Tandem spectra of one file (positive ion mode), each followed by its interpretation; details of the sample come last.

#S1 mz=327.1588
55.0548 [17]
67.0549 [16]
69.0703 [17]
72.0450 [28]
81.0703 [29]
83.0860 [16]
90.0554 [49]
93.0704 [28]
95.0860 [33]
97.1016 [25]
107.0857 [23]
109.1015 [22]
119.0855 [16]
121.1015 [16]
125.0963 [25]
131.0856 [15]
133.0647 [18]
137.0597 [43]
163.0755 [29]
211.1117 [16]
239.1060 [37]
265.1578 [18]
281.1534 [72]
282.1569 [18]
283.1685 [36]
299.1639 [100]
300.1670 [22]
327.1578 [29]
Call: The ion is C20H23O4+. (p = 0.99). Eluted at 7.5 min.
Peak assignments: 55.0548 C4H7+ | 67.0549 C5H7+ | 69.0703 C5H9+ | 81.0703 C6H9+ | 83.0860 C6H11+ | 93.0704 C7H9+ | 95.0860 C7H11+ | 97.1016 C7H13+ | 107.0857 C8H11+ | 109.1015 C8H13+ | 119.0855 C9H11+ | 125.0963 C8H13O+ | 133.0647 C9H9O+ | 137.0597 C8H9O2+ | 163.0755 C10H11O2+ | 211.1117 C15H15O+ | 239.1060 C16H15O2+ | 281.1534 C19H21O2+ | 283.1685 C19H23O2+ | 299.1639 C19H23O3+ | 327.1578 C20H23O4+ (precursor)
Candidates for C20H22O4 [M+H]+, with the chance of each: triptonolide, CC(C)c1ccc2c(c1O)C(=O)CC1C3=C(CCC21C)C(=O)OC3 (15%) | CC(C)C1=CC23OC2CC2C4=C(CCC2(C)C3=CC1=O)C(=O)OC4 (5%) | Triptoquinonide, CC(C)C1=CC(=O)C2=C(CCC3C4=C(CCC23C)C(=O)OC4)C1=O (4%) | CC(C)C1=CC=C2C3(C)CCC4=C(COC4=O)C3CC3OC23C1=O (3%) | other (73%)

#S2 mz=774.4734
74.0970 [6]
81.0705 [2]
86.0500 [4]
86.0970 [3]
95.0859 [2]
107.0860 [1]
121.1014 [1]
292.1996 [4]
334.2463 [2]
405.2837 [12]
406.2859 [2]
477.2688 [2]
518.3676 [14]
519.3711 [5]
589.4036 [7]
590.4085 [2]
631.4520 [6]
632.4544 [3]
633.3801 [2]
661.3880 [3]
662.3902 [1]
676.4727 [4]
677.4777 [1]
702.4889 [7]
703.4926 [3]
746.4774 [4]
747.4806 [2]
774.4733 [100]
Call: C37H65N7NaO9+; most likely C37H65N7O9 as [M+Na]+. No structure assigned. This ion alone may not settle the call. (p = 0.92). Eluted at 7.5 min.
Peak assignments: 74.0970 C4H12N+ | 81.0705 C6H9+ | 86.0970 C5H12N+ | 95.0859 C7H11+ | 107.0860 C8H11+ | 292.1996 C14H27N3NaO2+ | 334.2463 C17H33N3NaO2+ | 405.2837 C20H38N4NaO3+ | 477.2688 C22H38N4NaO6+ | 676.4727 C33H63N7NaO6+ | 702.4889 C35H65N7NaO6+ | 746.4774 C36H65N7NaO8+ | 774.4733 C37H65N7NaO9+ (precursor)

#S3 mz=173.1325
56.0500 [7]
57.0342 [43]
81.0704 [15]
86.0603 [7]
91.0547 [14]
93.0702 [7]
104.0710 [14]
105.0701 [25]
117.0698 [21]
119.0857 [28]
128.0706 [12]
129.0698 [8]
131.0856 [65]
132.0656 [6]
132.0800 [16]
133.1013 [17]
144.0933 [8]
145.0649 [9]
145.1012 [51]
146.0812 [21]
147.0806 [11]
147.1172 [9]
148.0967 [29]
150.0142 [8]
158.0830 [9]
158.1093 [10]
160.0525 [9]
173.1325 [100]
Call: The ion is C13H17+. (p = 0.96). Eluted at 7.2 min.
Peak assignments: 81.0704 C6H9+ | 91.0547 C7H7+ | 93.0702 C7H9+ | 105.0701 C8H9+ | 117.0698 C9H9+ | 119.0857 C9H11+ | 129.0698 C10H9+ | 144.0933 C11H12+• | 158.1093 C12H14+• | 173.1325 C13H17+ (precursor)

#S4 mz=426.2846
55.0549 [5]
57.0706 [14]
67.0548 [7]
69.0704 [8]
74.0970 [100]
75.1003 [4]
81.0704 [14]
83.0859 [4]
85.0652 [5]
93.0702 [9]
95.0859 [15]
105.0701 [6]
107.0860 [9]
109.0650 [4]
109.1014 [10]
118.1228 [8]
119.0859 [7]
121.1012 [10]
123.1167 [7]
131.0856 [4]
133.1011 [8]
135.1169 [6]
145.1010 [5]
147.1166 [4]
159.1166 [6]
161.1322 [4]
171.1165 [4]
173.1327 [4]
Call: The ion is C23H40NO6+. (p = 0.98). Eluted at 7.2 min.
Peak assignments: 55.0549 C4H7+ | 57.0706 C4H9+ | 67.0548 C5H7+ | 69.0704 C5H9+ | 81.0704 C6H9+ | 83.0859 C6H11+ | 85.0652 C5H9O+ | 93.0702 C7H9+ | 95.0859 C7H11+ | 105.0701 C8H9+ | 107.0860 C8H11+ | 109.1014 C8H13+ | 119.0859 C9H11+ | 173.1327 C13H17+

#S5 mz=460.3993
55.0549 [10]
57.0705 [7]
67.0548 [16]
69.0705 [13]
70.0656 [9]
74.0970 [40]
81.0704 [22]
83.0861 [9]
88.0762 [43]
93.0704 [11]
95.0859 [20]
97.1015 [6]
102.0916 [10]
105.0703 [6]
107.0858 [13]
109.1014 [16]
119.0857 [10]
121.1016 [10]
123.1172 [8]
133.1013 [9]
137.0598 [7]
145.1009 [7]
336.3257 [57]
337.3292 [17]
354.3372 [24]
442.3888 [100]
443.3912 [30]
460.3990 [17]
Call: Formula C26H53NO5 ([M+H]+), rings plus double bonds: 1. No structure assigned. Eluted at 7.4 min.
Peak assignments: 55.0549 C4H7+ | 57.0705 C4H9+ | 67.0548 C5H7+ | 69.0705 C5H9+ | 70.0656 C4H8N+ | 74.0970 C4H12N+ | 81.0704 C6H9+ | 83.0861 C6H11+ | 88.0762 C4H10NO+ | 93.0704 C7H9+ | 95.0859 C7H11+ | 97.1015 C7H13+ | 102.0916 C5H12NO+ | 105.0703 C8H9+ | 107.0858 C8H11+ | 109.1014 C8H13+ | 119.0857 C9H11+ | 137.0598 C8H9O2+ | 354.3372 C22H44NO2+ | 442.3888 C26H52NO4+ | 460.3990 C26H54NO5+ (precursor)

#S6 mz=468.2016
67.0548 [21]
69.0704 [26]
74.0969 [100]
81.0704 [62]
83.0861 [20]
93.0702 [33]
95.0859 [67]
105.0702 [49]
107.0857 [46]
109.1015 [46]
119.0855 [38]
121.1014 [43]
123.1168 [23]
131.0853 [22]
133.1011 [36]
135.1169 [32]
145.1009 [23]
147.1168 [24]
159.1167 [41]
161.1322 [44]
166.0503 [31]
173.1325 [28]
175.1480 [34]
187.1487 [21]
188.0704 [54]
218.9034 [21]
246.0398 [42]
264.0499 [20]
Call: Ion C26H30NO7+; neutral C26H29NO7, RDBE 13; structure open. Eluted at 7.5 min.
Peak assignments: 67.0548 C5H7+ | 69.0704 C5H9+ | 74.0969 C4H12N+ | 81.0704 C6H9+ | 83.0861 C6H11+ | 93.0702 C7H9+ | 95.0859 C7H11+ | 105.0702 C8H9+ | 107.0857 C8H11+ | 109.1015 C8H13+ | 119.0855 C9H11+ | 161.1322 C12H17+ | 166.0503 C8H8NO3+ | 173.1325 C13H17+ | 175.1480 C13H19+ | 187.1487 C14H19+ | 188.0704 C11H10NO2+ | 246.0398 C12H8NO5+ | 264.0499 C12H10NO6+

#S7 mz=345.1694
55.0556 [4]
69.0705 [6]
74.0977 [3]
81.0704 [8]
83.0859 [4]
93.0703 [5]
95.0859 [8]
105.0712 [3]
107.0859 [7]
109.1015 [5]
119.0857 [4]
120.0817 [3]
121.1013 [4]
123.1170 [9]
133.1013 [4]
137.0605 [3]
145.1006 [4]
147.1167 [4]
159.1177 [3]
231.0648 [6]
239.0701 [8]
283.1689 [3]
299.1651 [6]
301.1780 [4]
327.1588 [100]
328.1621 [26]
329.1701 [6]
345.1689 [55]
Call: The ion is C20H25O5+. (p = 1.00). Eluted at 7.0 min.
Peak assignments: 69.0705 C5H9+ | 81.0704 C6H9+ | 83.0859 C6H11+ | 93.0703 C7H9+ | 95.0859 C7H11+ | 107.0859 C8H11+ | 109.1015 C8H13+ | 231.0648 C13H11O4+ | 299.1651 C19H23O3+ | 327.1588 C20H23O4+ | 345.1689 C20H25O5+ (precursor)

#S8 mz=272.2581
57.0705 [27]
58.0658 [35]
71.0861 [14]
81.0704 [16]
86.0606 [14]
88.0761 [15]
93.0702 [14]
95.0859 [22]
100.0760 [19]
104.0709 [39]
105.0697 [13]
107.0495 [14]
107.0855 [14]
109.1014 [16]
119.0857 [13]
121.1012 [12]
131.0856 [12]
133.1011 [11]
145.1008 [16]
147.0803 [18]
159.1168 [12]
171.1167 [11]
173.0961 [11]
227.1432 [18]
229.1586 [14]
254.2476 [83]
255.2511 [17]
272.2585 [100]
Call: The ion is C16H34NO2+. (p = 1.00). Eluted at 7.1 min.
Peak assignments: 57.0705 C4H9+ | 71.0861 C5H11+ | 81.0704 C6H9+ | 93.0702 C7H9+ | 95.0859 C7H11+ | 105.0697 C8H9+ | 107.0855 C8H11+ | 109.1014 C8H13+ | 119.0857 C9H11+ | 254.2476 C16H32NO+ | 272.2585 C16H34NO2+ (precursor)

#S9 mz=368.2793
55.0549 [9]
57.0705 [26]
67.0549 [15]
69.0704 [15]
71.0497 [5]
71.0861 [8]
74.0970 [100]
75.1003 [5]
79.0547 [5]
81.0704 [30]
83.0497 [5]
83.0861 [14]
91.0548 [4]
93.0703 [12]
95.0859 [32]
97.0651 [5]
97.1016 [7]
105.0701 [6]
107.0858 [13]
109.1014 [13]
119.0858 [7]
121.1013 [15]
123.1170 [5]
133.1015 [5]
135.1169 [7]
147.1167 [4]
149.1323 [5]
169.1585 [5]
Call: The ion is C21H38NO4+. (p = 1.00). Eluted at 7.2 min.
Peak assignments: 55.0549 C4H7+ | 57.0705 C4H9+ | 67.0549 C5H7+ | 69.0704 C5H9+ | 71.0497 C4H7O+ | 71.0861 C5H11+ | 79.0547 C6H7+ | 81.0704 C6H9+ | 83.0497 C5H7O+ | 83.0861 C6H11+ | 93.0703 C7H9+ | 95.0859 C7H11+ | 97.0651 C6H9O+ | 97.1016 C7H13+ | 105.0701 C8H9+ | 107.0858 C8H11+ | 109.1014 C8H13+ | 119.0858 C9H11+ | 149.1323 C11H17+ | 169.1585 C11H21O+

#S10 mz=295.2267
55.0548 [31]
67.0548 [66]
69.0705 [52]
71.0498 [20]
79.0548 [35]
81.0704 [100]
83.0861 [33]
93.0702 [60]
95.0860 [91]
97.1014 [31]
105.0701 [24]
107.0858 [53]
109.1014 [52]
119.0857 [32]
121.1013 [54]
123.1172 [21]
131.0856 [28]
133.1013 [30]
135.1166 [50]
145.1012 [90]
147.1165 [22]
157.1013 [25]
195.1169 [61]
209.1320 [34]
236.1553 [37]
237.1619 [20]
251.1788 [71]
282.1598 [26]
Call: The ion is C18H31O3+. (p = 1.00). Eluted at 7.3 min.
Peak assignments: 55.0548 C4H7+ | 67.0548 C5H7+ | 69.0705 C5H9+ | 71.0498 C4H7O+ | 79.0548 C6H7+ | 81.0704 C6H9+ | 83.0861 C6H11+ | 93.0702 C7H9+ | 95.0860 C7H11+ | 97.1014 C7H13+ | 105.0701 C8H9+ | 107.0858 C8H11+ | 109.1014 C8H13+ | 119.0857 C9H11+ | 157.1013 C12H13+

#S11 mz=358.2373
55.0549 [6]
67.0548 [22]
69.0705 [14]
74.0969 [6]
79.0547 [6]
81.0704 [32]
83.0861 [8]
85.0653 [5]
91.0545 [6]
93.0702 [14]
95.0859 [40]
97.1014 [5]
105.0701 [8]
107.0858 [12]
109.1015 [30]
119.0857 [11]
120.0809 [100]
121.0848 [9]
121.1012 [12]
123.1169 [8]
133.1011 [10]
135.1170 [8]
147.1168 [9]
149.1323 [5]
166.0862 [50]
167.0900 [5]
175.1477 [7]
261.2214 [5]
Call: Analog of FA 18:3 amide of phenylalanine; mass difference -68.0626, -C5H8. That gives C22H31NO3 ([M+H]+). The formula is firmer than the structure. Eluted at 7.3 min.
Peak assignments: 55.0549 C4H7+ | 67.0548 C5H7+ | 69.0705 C5H9+ | 79.0547 C6H7+ | 81.0704 C6H9+ | 83.0861 C6H11+ | 91.0545 C7H7+ | 93.0702 C7H9+ | 95.0859 C7H11+ | 105.0701 C8H9+ | 107.0858 C8H11+ | 109.1015 C8H13+ | 119.0857 C9H11+ | 120.0809 C8H10N+ | 149.1323 C11H17+ | 166.0862 C9H12NO2+ | 175.1477 C13H19+ | 261.2214 C18H29O+

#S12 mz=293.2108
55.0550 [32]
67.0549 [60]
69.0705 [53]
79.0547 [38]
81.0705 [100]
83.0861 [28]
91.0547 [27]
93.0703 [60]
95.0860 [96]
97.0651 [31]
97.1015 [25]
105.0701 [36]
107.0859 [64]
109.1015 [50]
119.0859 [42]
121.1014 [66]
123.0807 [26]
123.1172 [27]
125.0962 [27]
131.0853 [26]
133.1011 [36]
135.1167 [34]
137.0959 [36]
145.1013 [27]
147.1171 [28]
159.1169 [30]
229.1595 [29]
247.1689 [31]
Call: The ion is C18H29O3+. (p = 1.00). Eluted at 7.6 min.
Peak assignments: 55.0550 C4H7+ | 67.0549 C5H7+ | 69.0705 C5H9+ | 79.0547 C6H7+ | 81.0705 C6H9+ | 83.0861 C6H11+ | 91.0547 C7H7+ | 93.0703 C7H9+ | 95.0860 C7H11+ | 97.0651 C6H9O+ | 97.1015 C7H13+ | 105.0701 C8H9+ | 107.0859 C8H11+ | 109.1015 C8H13+ | 119.0859 C9H11+ | 123.0807 C8H11O+ | 125.0962 C8H13O+ | 137.0959 C9H13O+ | 229.1595 C16H21O+ | 247.1689 C16H23O2+

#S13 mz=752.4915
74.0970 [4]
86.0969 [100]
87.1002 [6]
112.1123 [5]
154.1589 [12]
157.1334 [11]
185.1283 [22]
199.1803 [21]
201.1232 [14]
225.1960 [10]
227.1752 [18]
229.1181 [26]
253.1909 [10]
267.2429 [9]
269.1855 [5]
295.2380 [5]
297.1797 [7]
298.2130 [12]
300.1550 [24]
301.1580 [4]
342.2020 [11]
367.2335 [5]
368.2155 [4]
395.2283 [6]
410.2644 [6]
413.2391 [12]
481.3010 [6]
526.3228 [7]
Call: C37H66N7O9+; most likely C37H65N7O9 as [M+H]+. No structure assigned. Class: Carboxylic acids and derivatives. (p = 0.99). Eluted at 7.5 min.
Peak assignments: 74.0970 C4H12N+ | 86.0969 C5H12N+ | 112.1123 C7H14N+ | 154.1589 C10H20N+ | 157.1334 C8H17N2O+ | 185.1283 C9H17N2O2+ | 199.1803 C11H23N2O+ | 201.1232 C9H17N2O3+ | 225.1960 C13H25N2O+ | 227.1752 C12H23N2O2+ | 229.1181 C10H17N2O4+ | 253.1909 C14H25N2O2+ | 267.2429 C16H31N2O+ | 269.1855 C14H25N2O3+ | 295.2380 C17H31N2O2+ | 298.2130 C15H28N3O3+ | 300.1550 C13H22N3O5+ | 342.2020 C16H28N3O5+ | 410.2644 C21H36N3O5+ | 413.2391 C19H33N4O6+ | 526.3228 C25H44N5O7+

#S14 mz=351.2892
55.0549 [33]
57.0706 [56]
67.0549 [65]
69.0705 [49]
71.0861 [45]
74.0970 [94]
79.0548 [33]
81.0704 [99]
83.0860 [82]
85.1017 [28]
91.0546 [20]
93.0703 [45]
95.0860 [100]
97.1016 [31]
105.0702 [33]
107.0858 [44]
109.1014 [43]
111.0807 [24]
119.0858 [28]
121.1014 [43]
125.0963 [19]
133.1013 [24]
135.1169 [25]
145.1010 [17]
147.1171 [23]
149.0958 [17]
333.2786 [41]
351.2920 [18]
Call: The ion is C22H39O3+. (p = 1.00). Eluted at 7.0 min.
Peak assignments: 55.0549 C4H7+ | 57.0706 C4H9+ | 67.0549 C5H7+ | 69.0705 C5H9+ | 71.0861 C5H11+ | 79.0548 C6H7+ | 81.0704 C6H9+ | 83.0860 C6H11+ | 85.1017 C6H13+ | 91.0546 C7H7+ | 93.0703 C7H9+ | 95.0860 C7H11+ | 97.1016 C7H13+ | 105.0702 C8H9+ | 107.0858 C8H11+ | 109.1014 C8H13+ | 111.0807 C7H11O+ | 119.0858 C9H11+ | 125.0963 C8H13O+ | 149.0958 C10H13O+ | 333.2786 C22H37O2+ | 351.2920 C22H39O3+ (precursor)

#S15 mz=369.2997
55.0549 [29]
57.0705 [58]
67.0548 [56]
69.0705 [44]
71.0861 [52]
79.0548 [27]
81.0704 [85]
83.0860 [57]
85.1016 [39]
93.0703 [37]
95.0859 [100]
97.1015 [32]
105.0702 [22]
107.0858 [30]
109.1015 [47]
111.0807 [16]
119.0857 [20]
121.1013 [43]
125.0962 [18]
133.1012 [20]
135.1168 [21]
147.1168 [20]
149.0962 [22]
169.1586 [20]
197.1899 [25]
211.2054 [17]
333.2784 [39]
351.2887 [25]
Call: The ion is C22H41O4+. (p = 0.99). Eluted at 7.0 min.
Peak assignments: 55.0549 C4H7+ | 57.0705 C4H9+ | 67.0548 C5H7+ | 69.0705 C5H9+ | 71.0861 C5H11+ | 79.0548 C6H7+ | 81.0704 C6H9+ | 83.0860 C6H11+ | 85.1016 C6H13+ | 93.0703 C7H9+ | 95.0859 C7H11+ | 97.1015 C7H13+ | 105.0702 C8H9+ | 107.0858 C8H11+ | 109.1015 C8H13+ | 111.0807 C7H11O+ | 119.0857 C9H11+ | 125.0962 C8H13O+ | 149.0962 C10H13O+ | 169.1586 C11H21O+ | 197.1899 C13H25O+ | 211.2054 C14H27O+ | 333.2784 C22H37O2+ | 351.2887 C22H39O3+

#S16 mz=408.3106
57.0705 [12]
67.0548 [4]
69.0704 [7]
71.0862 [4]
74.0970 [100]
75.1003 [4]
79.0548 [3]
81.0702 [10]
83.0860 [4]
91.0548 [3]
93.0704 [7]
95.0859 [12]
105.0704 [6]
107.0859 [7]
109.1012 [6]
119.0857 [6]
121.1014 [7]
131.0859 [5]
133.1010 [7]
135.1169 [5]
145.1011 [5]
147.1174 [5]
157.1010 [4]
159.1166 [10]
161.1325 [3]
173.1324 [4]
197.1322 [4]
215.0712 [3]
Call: The ion is C24H42NO4+. (p = 1.00). Eluted at 7.3 min.
Peak assignments: 57.0705 C4H9+ | 67.0548 C5H7+ | 69.0704 C5H9+ | 81.0702 C6H9+ | 93.0704 C7H9+ | 95.0859 C7H11+ | 105.0704 C8H9+ | 107.0859 C8H11+ | 109.1012 C8H13+ | 119.0857 C9H11+ | 157.1010 C12H13+

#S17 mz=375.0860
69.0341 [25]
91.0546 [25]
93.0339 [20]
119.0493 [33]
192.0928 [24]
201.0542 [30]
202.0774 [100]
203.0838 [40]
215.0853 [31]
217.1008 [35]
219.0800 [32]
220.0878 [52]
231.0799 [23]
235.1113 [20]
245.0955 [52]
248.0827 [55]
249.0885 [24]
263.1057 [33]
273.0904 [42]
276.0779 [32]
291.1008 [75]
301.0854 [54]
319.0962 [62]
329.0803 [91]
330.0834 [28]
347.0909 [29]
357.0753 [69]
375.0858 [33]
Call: C22H15O6+; most likely C22H14O6 as [M+H]+. No structure assigned. (p = 0.98). Eluted at 7.2 min.
Peak assignments: 69.0341 C4H5O+ | 91.0546 C7H7+ | 93.0339 C6H5O+ | 119.0493 C8H7O+ | 201.0542 C12H9O3+ | 202.0774 C16H10+• | 215.0853 C17H11+ | 219.0800 C16H11O+ | 220.0878 C16H12O+• | 231.0799 C17H11O+ | 245.0955 C18H13O+ | 248.0827 C17H12O2+• | 273.0904 C19H13O2+ | 276.0779 C18H12O3+• | 301.0854 C20H13O3+ | 319.0962 C20H15O4+ | 329.0803 C21H13O4+ | 347.0909 C21H15O5+ | 357.0753 C22H13O5+ | 375.0858 C22H15O6+ (precursor)

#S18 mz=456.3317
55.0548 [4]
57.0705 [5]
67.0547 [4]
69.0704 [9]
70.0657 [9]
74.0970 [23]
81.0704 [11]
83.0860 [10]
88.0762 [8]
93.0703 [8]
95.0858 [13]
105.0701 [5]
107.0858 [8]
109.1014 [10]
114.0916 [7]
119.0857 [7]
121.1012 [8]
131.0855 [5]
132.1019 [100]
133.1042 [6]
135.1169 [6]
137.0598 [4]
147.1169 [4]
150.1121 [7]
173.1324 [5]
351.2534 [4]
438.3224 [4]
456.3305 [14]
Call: Ion formula probably C25H46NO6+. (p = 0.64). Eluted at 7.3 min.
Peak assignments: 55.0548 C4H7+ | 57.0705 C4H9+ | 67.0547 C5H7+ | 69.0704 C5H9+ | 70.0657 C4H8N+ | 74.0970 C4H12N+ | 81.0704 C6H9+ | 83.0860 C6H11+ | 88.0762 C4H10NO+ | 93.0703 C7H9+ | 95.0858 C7H11+ | 105.0701 C8H9+ | 107.0858 C8H11+ | 109.1014 C8H13+ | 114.0916 C6H12NO+ | 119.0857 C9H11+ | 132.1019 C6H14NO2+ | 137.0598 C8H9O2+ | 150.1121 C6H16NO3+ | 173.1324 C13H17+ | 351.2534 C21H35O4+ | 438.3224 C25H44NO5+ | 456.3305 C25H46NO6+ (precursor)

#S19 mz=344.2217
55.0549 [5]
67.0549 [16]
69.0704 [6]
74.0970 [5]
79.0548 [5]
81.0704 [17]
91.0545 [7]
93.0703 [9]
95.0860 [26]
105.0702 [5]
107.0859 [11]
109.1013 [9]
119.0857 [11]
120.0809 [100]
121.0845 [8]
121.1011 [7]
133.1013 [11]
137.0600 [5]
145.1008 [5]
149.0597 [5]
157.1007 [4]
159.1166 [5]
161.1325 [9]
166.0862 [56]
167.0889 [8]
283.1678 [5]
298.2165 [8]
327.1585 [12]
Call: C21H30NO3+; most likely C21H29NO3 as [M+H]+. No structure assigned. (p = 0.92). Eluted at 7.3 min.
Peak assignments: 55.0549 C4H7+ | 67.0549 C5H7+ | 69.0704 C5H9+ | 74.0970 C4H12N+ | 79.0548 C6H7+ | 81.0704 C6H9+ | 91.0545 C7H7+ | 93.0703 C7H9+ | 95.0860 C7H11+ | 105.0702 C8H9+ | 107.0859 C8H11+ | 109.1013 C8H13+ | 119.0857 C9H11+ | 120.0809 C8H10N+ | 137.0600 C8H9O2+ | 149.0597 C9H9O2+ | 157.1007 C12H13+ | 161.1325 C12H17+ | 166.0862 C9H12NO2+ | 298.2165 C20H28NO+

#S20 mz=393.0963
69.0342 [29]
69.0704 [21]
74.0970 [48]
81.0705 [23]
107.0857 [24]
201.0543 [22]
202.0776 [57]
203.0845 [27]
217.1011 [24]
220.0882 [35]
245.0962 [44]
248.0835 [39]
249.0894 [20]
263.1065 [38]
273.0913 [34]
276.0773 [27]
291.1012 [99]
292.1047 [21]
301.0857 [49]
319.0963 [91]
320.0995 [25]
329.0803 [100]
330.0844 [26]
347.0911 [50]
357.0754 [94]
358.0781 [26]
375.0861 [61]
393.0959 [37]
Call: C22H17O7+; most likely C22H16O7 as [M+H]+. No structure assigned. (p = 0.95). Eluted at 7.3 min.
Peak assignments: 69.0342 C4H5O+ | 81.0705 C6H9+ | 201.0543 C12H9O3+ | 202.0776 C16H10+• | 217.1011 C17H13+ | 220.0882 C16H12O+• | 245.0962 C18H13O+ | 248.0835 C17H12O2+• | 263.1065 C18H15O2+ | 273.0913 C19H13O2+ | 291.1012 C19H15O3+ | 301.0857 C20H13O3+ | 319.0963 C20H15O4+ | 329.0803 C21H13O4+ | 347.0911 C21H15O5+ | 357.0754 C22H13O5+ | 375.0861 C22H15O6+ | 393.0959 C22H17O7+ (precursor)

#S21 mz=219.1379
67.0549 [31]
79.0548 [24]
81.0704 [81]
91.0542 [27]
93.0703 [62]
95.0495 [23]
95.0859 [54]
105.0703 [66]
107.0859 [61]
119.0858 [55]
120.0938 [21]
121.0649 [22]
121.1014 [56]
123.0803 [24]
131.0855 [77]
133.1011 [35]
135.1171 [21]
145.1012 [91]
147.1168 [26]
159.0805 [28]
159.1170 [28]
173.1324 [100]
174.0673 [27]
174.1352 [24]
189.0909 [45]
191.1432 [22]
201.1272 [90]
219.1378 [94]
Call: The ion is C14H19O2+. (p = 1.00). Eluted at 7.1 min.
Peak assignments: 67.0549 C5H7+ | 79.0548 C6H7+ | 81.0704 C6H9+ | 91.0542 C7H7+ | 93.0703 C7H9+ | 95.0495 C6H7O+ | 95.0859 C7H11+ | 105.0703 C8H9+ | 107.0859 C8H11+ | 119.0858 C9H11+ | 120.0938 C9H12+• | 121.0649 C8H9O+ | 123.0803 C8H11O+ | 159.0805 C11H11O+ | 173.1324 C13H17+ | 189.0909 C12H13O2+ | 191.1432 C13H19O+ | 201.1272 C14H17O+ | 219.1378 C14H19O2+ (precursor)

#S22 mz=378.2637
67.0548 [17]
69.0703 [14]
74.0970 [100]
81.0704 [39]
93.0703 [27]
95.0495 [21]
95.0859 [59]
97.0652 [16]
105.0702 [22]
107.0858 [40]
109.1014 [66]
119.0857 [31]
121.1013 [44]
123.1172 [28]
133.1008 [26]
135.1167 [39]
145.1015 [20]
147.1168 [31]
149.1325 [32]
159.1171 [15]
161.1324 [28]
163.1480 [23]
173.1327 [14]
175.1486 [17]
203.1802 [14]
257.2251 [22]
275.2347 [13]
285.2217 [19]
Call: The ion is C22H36NO4+. (p = 1.00). Eluted at 7.4 min.
Peak assignments: 67.0548 C5H7+ | 69.0703 C5H9+ | 74.0970 C4H12N+ | 81.0704 C6H9+ | 93.0703 C7H9+ | 95.0495 C6H7O+ | 95.0859 C7H11+ | 97.0652 C6H9O+ | 105.0702 C8H9+ | 107.0858 C8H11+ | 109.1014 C8H13+ | 119.0857 C9H11+ | 149.1325 C11H17+ | 161.1324 C12H17+ | 163.1480 C12H19+ | 173.1327 C13H17+ | 175.1486 C13H19+ | 203.1802 C15H23+ | 285.2217 C20H29O+

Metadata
Source given for the study: environmental samples
Acquired on: Q Exactive HF
Preparation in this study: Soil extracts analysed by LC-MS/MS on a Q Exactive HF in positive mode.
Sample metadata: setting: forest; material: forest soil; method: positive mode LC-MS/MS, Q Exactive HF
Data set: Tuebingen Forest Soil Meta-Metabolome
